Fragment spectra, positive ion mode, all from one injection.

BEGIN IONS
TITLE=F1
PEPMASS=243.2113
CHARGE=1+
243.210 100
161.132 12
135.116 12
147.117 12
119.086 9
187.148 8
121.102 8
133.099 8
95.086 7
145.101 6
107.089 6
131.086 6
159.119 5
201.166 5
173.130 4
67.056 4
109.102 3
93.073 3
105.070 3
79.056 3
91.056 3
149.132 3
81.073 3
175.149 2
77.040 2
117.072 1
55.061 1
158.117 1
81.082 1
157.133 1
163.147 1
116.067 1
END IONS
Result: Ion formula C18H27+; adduct and structure open. Retention 9.2 min.
Peaks:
243.210 = C18H27+ (precursor)
187.148 = C14H19+ (loss of C4H8)
175.149 = C13H19+ (loss of C5H8)
161.132 = C12H17+ (loss of C6H10)
149.132 = C11H17+ (loss of C7H10)
147.117 = C11H15+ (loss of C7H12)
145.101 = C11H13+ (loss of C7H14)
135.116 = C10H15+
131.086 = C10H11+
121.102 = C9H13+
119.086 = C9H11+
109.102 = C8H13+
105.070 = C8H9+
95.086 = C7H11+
91.056 = C7H7+
77.040 = C6H5+

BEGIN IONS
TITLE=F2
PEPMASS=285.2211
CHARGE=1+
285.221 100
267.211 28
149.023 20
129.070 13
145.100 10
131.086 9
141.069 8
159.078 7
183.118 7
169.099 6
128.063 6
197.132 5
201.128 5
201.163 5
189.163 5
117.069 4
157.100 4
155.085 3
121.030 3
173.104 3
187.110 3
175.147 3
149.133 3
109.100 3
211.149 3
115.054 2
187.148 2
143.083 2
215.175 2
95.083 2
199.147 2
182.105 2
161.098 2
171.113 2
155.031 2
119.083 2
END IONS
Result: Ion formula C20H29O+; adduct and structure open. Retention 9.2 min.
Peaks:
285.221 = C20H29O+ (precursor)
267.211 = C20H27+ (loss of H2O)
211.149 = C16H19+ (loss of C4H10O)
201.163 = C15H21+ (loss of C5H8O)
201.128 = C14H17O+ (loss of C6H12)
199.147 = C15H19+ (loss of C5H10O)
197.132 = C15H17+ (loss of C5H12O)
189.163 = C14H21+ (loss of C6H8O)
187.148 = C14H19+ (loss of C6H10O)
187.110 = C13H15O+ (loss of C7H14)
183.118 = C14H15+
175.147 = C13H19+
155.085 = C12H11+
149.133 = C11H17+
145.100 = C11H13+
141.069 = C11H9+
131.086 = C10H11+
129.070 = C10H9+
117.069 = C9H9+
115.054 = C9H7+
109.100 = C8H13+

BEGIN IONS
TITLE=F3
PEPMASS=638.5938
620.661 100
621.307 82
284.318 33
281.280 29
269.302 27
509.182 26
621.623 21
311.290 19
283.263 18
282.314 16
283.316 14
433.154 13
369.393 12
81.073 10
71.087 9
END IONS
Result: No confident match or formula. Retention 9.2 min.

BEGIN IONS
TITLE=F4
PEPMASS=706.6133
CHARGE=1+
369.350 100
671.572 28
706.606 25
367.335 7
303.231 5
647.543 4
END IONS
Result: [M+NH4]+ of CE 20:4;O, C47H76O3. Retention 9.3 min.
Peaks:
706.606 = C47H80NO3+ (precursor)
671.572 = C47H75O2+ (loss of H2O + NH3)
647.543 = C44H71O3+ (loss of C3H9N)
369.350 = C27H45+
367.335 = C27H43+
303.231 = C20H31O2+

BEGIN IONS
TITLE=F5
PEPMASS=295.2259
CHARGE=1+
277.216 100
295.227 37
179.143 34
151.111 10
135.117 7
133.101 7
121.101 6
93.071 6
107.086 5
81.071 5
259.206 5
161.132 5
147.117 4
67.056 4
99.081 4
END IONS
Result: Ion formula C18H31O3+; adduct and structure open. Retention 9.5 min.
Peaks:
295.227 = C18H31O3+ (precursor)
277.216 = C18H29O2+ (loss of H2O)
259.206 = C18H27O+ (loss of 2 H2O)
179.143 = C12H19O+
161.132 = C12H17+
151.111 = C10H15O+
147.117 = C11H15+
135.117 = C10H15+
133.101 = C10H13+
121.101 = C9H13+
107.086 = C8H11+
99.081 = C6H11O+
93.071 = C7H9+
81.071 = C6H9+

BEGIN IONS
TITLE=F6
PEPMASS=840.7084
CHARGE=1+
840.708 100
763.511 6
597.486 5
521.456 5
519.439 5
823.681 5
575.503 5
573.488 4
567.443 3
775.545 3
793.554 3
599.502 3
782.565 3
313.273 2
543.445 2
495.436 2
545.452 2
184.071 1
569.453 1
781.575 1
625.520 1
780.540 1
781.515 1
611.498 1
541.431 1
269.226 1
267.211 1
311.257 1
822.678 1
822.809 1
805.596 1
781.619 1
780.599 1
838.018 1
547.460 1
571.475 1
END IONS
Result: Lipid: TG 50:6 (C53H90O6, [M+NH4]+). Retention 9.7 min.
Peaks:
840.708 = C53H94NO6+ (precursor)
823.681 = C53H91O6+ (loss of NH3)
625.520 = C41H69O4+
611.498 = C40H67O4+
599.502 = C39H67O4+
597.486 = C39H65O4+
575.503 = C37H67O4+
573.488 = C37H65O4+
571.475 = C37H63O4+
569.453 = C37H61O4+
567.443 = C37H59O4+
545.452 = C35H61O4+
543.445 = C35H59O4+
521.456 = C33H61O4+
519.439 = C33H59O4+
313.273 = C19H37O3+
311.257 = C19H35O3+
269.226 = C20H29+
267.211 = C20H27+

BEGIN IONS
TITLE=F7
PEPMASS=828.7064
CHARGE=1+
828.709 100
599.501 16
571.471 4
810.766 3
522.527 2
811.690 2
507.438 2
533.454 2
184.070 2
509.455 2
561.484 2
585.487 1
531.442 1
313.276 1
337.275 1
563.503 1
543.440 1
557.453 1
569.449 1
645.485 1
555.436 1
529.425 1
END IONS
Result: [M+NH4]+ of TG 49:5, C52H90O6 (rule-based lipid annotation). Sum composition; the individual chains are not resolved. Retention 9.7 min.
Peaks:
828.709 = C52H94NO6+ (precursor)
599.501 = C39H67O4+
585.487 = C38H65O4+
571.471 = C37H63O4+
563.503 = C36H67O4+
561.484 = C36H65O4+
557.453 = C36H61O4+
543.440 = C35H59O4+
533.454 = C34H61O4+
531.442 = C34H59O4+
529.425 = C34H57O4+
522.527 = C34H68NO2+
509.455 = C32H61O4+
507.438 = C32H59O4+
337.275 = C21H37O3+
313.276 = C19H37O3+

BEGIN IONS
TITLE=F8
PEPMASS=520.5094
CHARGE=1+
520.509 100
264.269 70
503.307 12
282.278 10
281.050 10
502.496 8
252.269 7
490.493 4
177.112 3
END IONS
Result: Fragments are those of a ceramide. Mass fits Cer 18:1;O2/16:0, C34H67NO3, as [M+H-H2O]+. Retention 9.8 min.
Peaks:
520.509 = C34H66NO2+ (precursor)
502.496 = C34H64NO+ (loss of H2O)
282.278 = C18H36NO+
264.269 = C18H34N+
252.269 = C17H34N+

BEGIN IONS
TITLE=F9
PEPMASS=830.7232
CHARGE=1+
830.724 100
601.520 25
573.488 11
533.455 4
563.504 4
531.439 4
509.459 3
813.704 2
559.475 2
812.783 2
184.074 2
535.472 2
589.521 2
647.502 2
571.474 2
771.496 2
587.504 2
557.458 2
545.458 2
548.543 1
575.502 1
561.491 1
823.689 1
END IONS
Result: triacylglycerol; TG 49:4; C52H92O6; [M+NH4]+. Retention 9.9 min.
Peaks:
830.724 = C52H96NO6+ (precursor)
813.704 = C52H93O6+ (loss of NH3)
601.520 = C39H69O4+
589.521 = C38H69O4+
587.504 = C38H67O4+
575.502 = C37H67O4+
573.488 = C37H65O4+
571.474 = C37H63O4+
563.504 = C36H67O4+
561.491 = C36H65O4+
559.475 = C36H63O4+
557.458 = C36H61O4+
548.543 = C36H70NO2+
545.458 = C35H61O4+
535.472 = C34H63O4+
533.455 = C34H61O4+
531.439 = C34H59O4+
509.459 = C32H61O4+

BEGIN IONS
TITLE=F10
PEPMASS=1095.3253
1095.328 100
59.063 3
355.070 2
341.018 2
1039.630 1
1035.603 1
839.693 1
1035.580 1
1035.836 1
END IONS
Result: Not annotated. Retention 9.9 min.

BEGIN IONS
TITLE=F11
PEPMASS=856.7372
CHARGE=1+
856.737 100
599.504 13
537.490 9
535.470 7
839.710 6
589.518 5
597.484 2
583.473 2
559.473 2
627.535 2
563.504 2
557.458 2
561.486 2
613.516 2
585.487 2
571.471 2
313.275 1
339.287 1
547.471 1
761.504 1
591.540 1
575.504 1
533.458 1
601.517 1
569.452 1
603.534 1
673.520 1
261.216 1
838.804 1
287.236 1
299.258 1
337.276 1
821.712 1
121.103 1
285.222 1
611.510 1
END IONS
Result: triacylglycerol; TG 51:5; C54H94O6; [M+NH4]+. Retention 10.0 min.
Peaks:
856.737 = C54H98NO6+ (precursor)
839.710 = C54H95O6+ (loss of NH3)
627.535 = C41H71O4+
613.516 = C40H69O4+
603.534 = C39H71O4+
601.517 = C39H69O4+
599.504 = C39H67O4+
597.484 = C39H65O4+
589.518 = C38H69O4+
585.487 = C38H65O4+
583.473 = C38H63O4+
575.504 = C37H67O4+
571.471 = C37H63O4+
569.452 = C37H61O4+
563.504 = C36H67O4+
561.486 = C36H65O4+
559.473 = C36H63O4+
557.458 = C36H61O4+
547.471 = C35H63O4+
537.490 = C34H65O4+
535.470 = C34H63O4+
533.458 = C34H61O4+
339.287 = C21H39O3+
313.275 = C19H37O3+
299.258 = C18H35O3+
287.236 = C20H31O+
285.222 = C20H29O+
121.103 = C9H13+

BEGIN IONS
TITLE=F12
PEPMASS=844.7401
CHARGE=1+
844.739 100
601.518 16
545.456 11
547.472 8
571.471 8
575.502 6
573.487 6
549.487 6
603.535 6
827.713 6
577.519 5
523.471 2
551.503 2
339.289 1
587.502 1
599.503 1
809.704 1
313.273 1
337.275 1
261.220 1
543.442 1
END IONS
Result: [M+NH4]+ of TG 50:4, C53H94O6 (rule-based lipid annotation). Retention 10.0 min.
Peaks:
844.739 = C53H98NO6+ (precursor)
827.713 = C53H95O6+ (loss of NH3)
809.704 = C53H93O5+ (loss of H2O + NH3)
603.535 = C39H71O4+
601.518 = C39H69O4+
599.503 = C39H67O4+
587.502 = C38H67O4+
577.519 = C37H69O4+
575.502 = C37H67O4+
573.487 = C37H65O4+
571.471 = C37H63O4+
551.503 = C35H67O4+
549.487 = C35H65O4+
547.472 = C35H63O4+
545.456 = C35H61O4+
543.442 = C35H59O4+
523.471 = C33H63O4+
339.289 = C21H39O3+
337.275 = C21H37O3+
313.273 = C19H37O3+
261.220 = C18H29O+

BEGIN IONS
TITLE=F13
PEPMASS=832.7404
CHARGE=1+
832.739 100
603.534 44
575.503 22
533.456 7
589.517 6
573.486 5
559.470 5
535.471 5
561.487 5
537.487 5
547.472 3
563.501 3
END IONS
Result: Lipid: TG 49:3 (C52H94O6, [M+NH4]+). Retention 10.1 min.
Peaks:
832.739 = C52H98NO6+ (precursor)
603.534 = C39H71O4+
589.517 = C38H69O4+
575.503 = C37H67O4+
573.486 = C37H65O4+
563.501 = C36H67O4+
561.487 = C36H65O4+
559.470 = C36H63O4+
547.472 = C35H63O4+
537.487 = C34H65O4+
535.471 = C34H63O4+
533.456 = C34H61O4+

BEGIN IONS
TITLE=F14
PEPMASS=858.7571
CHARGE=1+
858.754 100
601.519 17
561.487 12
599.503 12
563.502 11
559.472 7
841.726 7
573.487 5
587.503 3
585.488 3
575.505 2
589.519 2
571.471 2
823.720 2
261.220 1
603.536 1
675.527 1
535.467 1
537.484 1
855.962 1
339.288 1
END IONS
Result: Lipid: TG 51:4 (C54H96O6, [M+NH4]+). Retention 10.1 min.
Peaks:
858.754 = C54H100NO6+ (precursor)
841.726 = C54H97O6+ (loss of NH3)
823.720 = C54H95O5+ (loss of H2O + NH3)
603.536 = C39H71O4+
601.519 = C39H69O4+
599.503 = C39H67O4+
589.519 = C38H69O4+
587.503 = C38H67O4+
585.488 = C38H65O4+
575.505 = C37H67O4+
573.487 = C37H65O4+
571.471 = C37H63O4+
563.502 = C36H67O4+
561.487 = C36H65O4+
559.472 = C36H63O4+
537.484 = C34H65O4+
339.288 = C21H39O3+
261.220 = C18H29O+

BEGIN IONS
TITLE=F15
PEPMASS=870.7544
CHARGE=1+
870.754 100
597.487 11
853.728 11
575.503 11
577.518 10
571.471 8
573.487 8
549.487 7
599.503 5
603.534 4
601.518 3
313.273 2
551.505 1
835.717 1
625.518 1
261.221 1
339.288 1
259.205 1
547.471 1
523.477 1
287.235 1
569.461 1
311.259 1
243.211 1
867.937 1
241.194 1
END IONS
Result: Lipid: TG 52:5 (C55H96O6, [M+NH4]+). Retention 10.1 min.
Peaks:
870.754 = C55H100NO6+ (precursor)
853.728 = C55H97O6+ (loss of NH3)
835.717 = C55H95O5+ (loss of H2O + NH3)
625.518 = C41H69O4+
603.534 = C39H71O4+
601.518 = C39H69O4+
599.503 = C39H67O4+
597.487 = C39H65O4+
577.518 = C37H69O4+
575.503 = C37H67O4+
573.487 = C37H65O4+
571.471 = C37H63O4+
569.461 = C37H61O4+
551.505 = C35H67O4+
549.487 = C35H65O4+
547.471 = C35H63O4+
339.288 = C21H39O3+
313.273 = C19H37O3+
311.259 = C19H35O3+
287.235 = C20H31O+
261.221 = C18H29O+
259.205 = C18H27O+
243.211 = C18H27+
241.194 = C18H25+

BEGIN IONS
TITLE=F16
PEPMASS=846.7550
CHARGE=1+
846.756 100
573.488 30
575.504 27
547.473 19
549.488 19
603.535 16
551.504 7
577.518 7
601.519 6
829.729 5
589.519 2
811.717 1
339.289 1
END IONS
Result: Level 3: TG 50:3 | C53H96O6 | [M+NH4]+. Retention 10.2 min.
Peaks:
846.756 = C53H100NO6+ (precursor)
829.729 = C53H97O6+ (loss of NH3)
811.717 = C53H95O5+ (loss of H2O + NH3)
603.535 = C39H71O4+
601.519 = C39H69O4+
589.519 = C38H69O4+
577.518 = C37H69O4+
575.504 = C37H67O4+
573.488 = C37H65O4+
551.504 = C35H67O4+
549.488 = C35H65O4+
547.473 = C35H63O4+
339.289 = C21H39O3+

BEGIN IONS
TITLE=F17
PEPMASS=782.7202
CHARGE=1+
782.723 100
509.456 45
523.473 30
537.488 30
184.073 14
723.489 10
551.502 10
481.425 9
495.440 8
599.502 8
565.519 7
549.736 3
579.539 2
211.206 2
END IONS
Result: Lipid: TG 45:0 (C48H92O6, [M+NH4]+). Retention 10.2 min.
Peaks:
782.723 = C48H96NO6+ (precursor)
579.539 = C37H71O4+
565.519 = C36H69O4+
551.502 = C35H67O4+
537.488 = C34H65O4+
523.473 = C33H63O4+
509.456 = C32H61O4+
495.440 = C31H59O4+
481.425 = C30H57O4+
211.206 = C14H27O+

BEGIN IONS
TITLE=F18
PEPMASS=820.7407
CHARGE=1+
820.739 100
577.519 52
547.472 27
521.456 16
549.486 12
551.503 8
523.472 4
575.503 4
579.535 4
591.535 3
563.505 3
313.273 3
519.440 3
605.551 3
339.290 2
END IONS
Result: Level 3: TG 48:2 | C51H94O6 | [M+NH4]+. Retention 10.2 min.
Peaks:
820.739 = C51H98NO6+ (precursor)
605.551 = C39H73O4+
591.535 = C38H71O4+
579.535 = C37H71O4+
577.519 = C37H69O4+
575.503 = C37H67O4+
563.505 = C36H67O4+
551.503 = C35H67O4+
549.486 = C35H65O4+
547.472 = C35H63O4+
523.472 = C33H63O4+
521.456 = C33H61O4+
519.440 = C33H59O4+
339.290 = C21H39O3+
313.273 = C19H37O3+

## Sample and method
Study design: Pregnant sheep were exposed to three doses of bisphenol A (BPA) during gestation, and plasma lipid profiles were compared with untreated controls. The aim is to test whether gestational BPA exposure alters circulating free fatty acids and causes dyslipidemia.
Run type: pooled QC
Data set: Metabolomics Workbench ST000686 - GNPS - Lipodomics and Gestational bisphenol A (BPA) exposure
